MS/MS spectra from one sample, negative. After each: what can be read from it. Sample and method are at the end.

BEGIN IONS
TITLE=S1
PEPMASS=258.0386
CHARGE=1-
78.9587 57 O3P-
91.0087 7
96.9692 100 H2O4P-
149.9974 7
150.0038 9
END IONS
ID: Likely formula C6H14NO8P ([M-H]-, ion C6H13NO8P-). Estimated probability 0.98. Eluted at 6.7 min. Collision energy 35.
Chance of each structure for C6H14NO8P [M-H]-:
- Glucosamine 6-phosphate, NC1C(O)OC(COP(=O)(O)O)C(O)C1O: 0.32
- Glucosamine-1P, NC1C(OP(=O)(O)O)OC(CO)C(O)C1O: 0.28
- 3-amino-3-deoxy-6-O-phosphono-glucopyranose, NC1C(O)C(O)OC(COP(=O)(O)O)C1O: 0.08
- something else: 0.32

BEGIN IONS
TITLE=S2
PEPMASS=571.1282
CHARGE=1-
78.9588 49 O3P-
96.9692 100 H2O4P-
110.9534 5
136.9163 6
138.9796 12 C2H4O5P-
151.1276 5
166.0083 5
211.0007 22 C5H8O7P-
229.0115 91 C5H10O8P-
234.8529 5
END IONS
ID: Ion formula probably C17H32O19P-. This ion alone may not settle the call. Estimated probability 0.85. Eluted at 6.2 min. Collision energy 35.

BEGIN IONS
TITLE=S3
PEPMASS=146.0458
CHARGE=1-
102.0557 100 C4H8NO2- loss of CO2
128.0349 36 C5H6NO3- loss of H2O
146.0454 15 precursor
END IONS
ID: C5H9NO4, seen as [M-H]-; assigned to glutamic acid, NC(CCC(=O)O)C(=O)O. Likely class: Carboxylic acids and derivatives. Estimated probability 0.96. Eluted at 6.1 min. Collision energy 35.
Chance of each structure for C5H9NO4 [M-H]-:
- glutamic acid, NC(CCC(=O)O)C(=O)O: 0.96
- something else: 0.04

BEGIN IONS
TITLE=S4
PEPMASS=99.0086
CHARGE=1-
55.0184 18 C3H3O- loss of CO2
60.9029 18
60.9928 100 CHO3- loss of C3H2
91.9147 22
END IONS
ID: The ion is C4H3O3-. Estimated probability 0.96. Eluted at 5.7 min. Collision energy 35.
Chance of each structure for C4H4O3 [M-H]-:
- Succinic anhydride, O=C1CCC(=O)O1: 0.25
- something else: 0.75

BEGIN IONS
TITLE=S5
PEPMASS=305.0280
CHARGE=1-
71.0135 13 C3H3O2-
78.9587 21 O3P-
96.9692 5 H2O4P-
115.0033 49 C4H3O4-
133.0138 100 C4H5O5-
171.0060 13 C3H8O6P-
END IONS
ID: Ion formula probably C7H14O11P-. Estimated probability 0.50. Eluted at 6.2 min. Collision energy 35.

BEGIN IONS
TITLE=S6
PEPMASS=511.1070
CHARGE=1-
78.9587 17 O3P-
96.9692 100 H2O4P-
168.9903 33 C3H6O6P-
END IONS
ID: Likely formula C15H29O17P ([M-H]-, ion C15H28O17P-). Estimated probability 0.75. Eluted at 6.2 min. Collision energy 35.

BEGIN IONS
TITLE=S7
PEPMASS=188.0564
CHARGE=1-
58.0293 19 C2H4NO-
59.0134 38 C2H3O2-
70.0838 17
80.9529 21
90.8842 16
96.0325 15
99.9254 16
102.0558 100 C4H8NO2- loss of C3H2O3
128.0346 66 C5H6NO3- loss of C2H4O2
END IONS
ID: The ion is C7H10NO5-. Likely class: Carboxylic acids and derivatives. Estimated probability 1.00. Eluted at 5.8 min. Collision energy 35.

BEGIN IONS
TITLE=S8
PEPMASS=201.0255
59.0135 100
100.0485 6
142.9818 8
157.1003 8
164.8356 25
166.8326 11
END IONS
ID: No confident match or formula. Eluted at 5.7 min. Collision energy 35.

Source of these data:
Sample origin: Vibrio cholerae
Mass spectrometer: Thermo Fusion Orbitrap
This injection: method: hilic neg; material: bacterial cells; strain: N16961 background; factor: mutanat; sample source: Bacterial origin
Project: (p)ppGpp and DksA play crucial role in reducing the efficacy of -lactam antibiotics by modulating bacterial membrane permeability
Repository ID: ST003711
